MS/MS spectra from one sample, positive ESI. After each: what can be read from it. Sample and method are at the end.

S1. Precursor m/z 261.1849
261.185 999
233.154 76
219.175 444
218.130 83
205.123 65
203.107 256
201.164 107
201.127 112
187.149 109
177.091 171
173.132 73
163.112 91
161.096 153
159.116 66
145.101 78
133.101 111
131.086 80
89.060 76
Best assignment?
Composition C17H25O2+; not identified further. Observed at 644 s.
Annotated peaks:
  131.086 C10H11+ (loss of C7H14O2)
  133.101 C10H13+ (loss of C7H12O2)
  145.101 C11H13+ (loss of C6H12O2)
  161.096 C11H13O+ (loss of C6H12O)
  163.112 C11H15O+ (loss of C6H10O)
  173.132 C13H17+ (loss of C4H8O2)
  177.091 C11H13O2+ (loss of C6H12)
  187.149 C14H19+ (loss of C3H6O2)
  201.164 C15H21+ (loss of C2H4O2)
  203.107 C13H15O2+ (loss of C4H10)
  205.123 C13H17O2+ (loss of C4H8)
  218.130 C14H18O2+•
  219.175 C15H23O+ (loss of C2H2O)
  233.154 C15H21O2+ (loss of C2H4)
  261.185 C17H25O2+ (precursor)

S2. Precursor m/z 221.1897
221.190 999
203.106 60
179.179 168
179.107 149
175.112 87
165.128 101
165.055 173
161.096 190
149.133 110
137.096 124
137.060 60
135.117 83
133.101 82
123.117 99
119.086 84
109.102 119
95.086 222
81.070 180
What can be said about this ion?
Composition C15H25O+; not identified further. Observed at 653 s.
Annotated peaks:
  81.070 C6H9+ (loss of C9H16O)
  95.086 C7H11+ (loss of C8H14O)
  109.102 C8H13+ (loss of C7H12O)
  119.086 C9H11+ (loss of C6H14O)
  123.117 C9H15+ (loss of C6H10O)
  133.101 C10H13+ (loss of C5H12O)
  135.117 C10H15+ (loss of C5H10O)
  137.096 C9H13O+ (loss of C6H12)
  149.133 C11H17+ (loss of C4H8O)
  165.128 C11H17O+ (loss of C4H8)
  179.179 C13H23+ (loss of C2H2O)
  221.190 C15H25O+ (precursor)

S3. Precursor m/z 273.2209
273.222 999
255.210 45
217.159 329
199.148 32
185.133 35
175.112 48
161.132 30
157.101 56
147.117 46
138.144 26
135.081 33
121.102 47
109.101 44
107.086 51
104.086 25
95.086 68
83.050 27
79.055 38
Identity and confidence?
Composition C19H29O+; not identified further. Observed at 662 s.
Annotated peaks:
  79.055 C6H7+ (loss of C13H22O)
  83.050 C5H7O+ (loss of C14H22)
  95.086 C7H11+ (loss of C12H18O)
  107.086 C8H11+ (loss of C11H18O)
  109.101 C8H13+ (loss of C11H16O)
  121.102 C9H13+ (loss of C10H16O)
  135.081 C9H11O+ (loss of C10H18)
  147.117 C11H15+ (loss of C8H14O)
  157.101 C12H13+ (loss of C7H16O)
  175.112 C12H15O+ (loss of C7H14)
  185.133 C14H17+ (loss of C5H12O)
  199.148 C15H19+ (loss of C4H10O)
  217.159 C15H21O+ (loss of C4H8)
  273.222 C19H29O+ (precursor)

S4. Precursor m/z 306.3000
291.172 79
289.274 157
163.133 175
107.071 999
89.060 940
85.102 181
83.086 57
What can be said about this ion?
Likely formula C17H36O3 ([M+NH4]+, ion C17H40NO3+). Observed at 668 s.
Annotated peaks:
  83.086 C6H11+
  85.102 C6H13+
  107.071 C4H11O3+ (loss of C13H29N)
  163.133 C8H19O3+ (loss of C9H21N)
  289.274 C17H37O3+ (loss of NH3)
Possible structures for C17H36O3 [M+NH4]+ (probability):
  2-(2-tridecoxyethoxy)ethanol, CCCCCCCCCCCCCOCCOCCO: 16%
  2-[2-(11-methyldodecoxy)ethoxy]ethanol, CC(C)CCCCCCCCCCOCCOCCO: 8%
  CCC(C)CCCCCCCCCOCCOCCO (in silico): 3%
  not listed: 73%

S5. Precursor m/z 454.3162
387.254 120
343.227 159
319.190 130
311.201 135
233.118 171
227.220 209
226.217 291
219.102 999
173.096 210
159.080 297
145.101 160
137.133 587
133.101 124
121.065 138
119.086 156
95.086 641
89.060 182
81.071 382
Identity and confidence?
Composition C25H44NO6+; not identified further. Observed at 673 s.
Annotated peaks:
  81.071 C6H9+
  95.086 C7H11+
  119.086 C9H11+
  121.065 C8H9O+
  133.101 C10H13+
  137.133 C10H17+
  145.101 C11H13+
  159.080 C11H11O+
  173.096 C12H13O+
  219.102 C13H15O3+
  226.217 C14H28NO+
  233.118 C14H17O3+
  343.227 C22H31O3+ (loss of C3H13NO3)
  387.254 C24H35O4+ (loss of CH9NO2)

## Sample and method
Source given for the study: environmental samples
Instrument: Q Exactive
Preparation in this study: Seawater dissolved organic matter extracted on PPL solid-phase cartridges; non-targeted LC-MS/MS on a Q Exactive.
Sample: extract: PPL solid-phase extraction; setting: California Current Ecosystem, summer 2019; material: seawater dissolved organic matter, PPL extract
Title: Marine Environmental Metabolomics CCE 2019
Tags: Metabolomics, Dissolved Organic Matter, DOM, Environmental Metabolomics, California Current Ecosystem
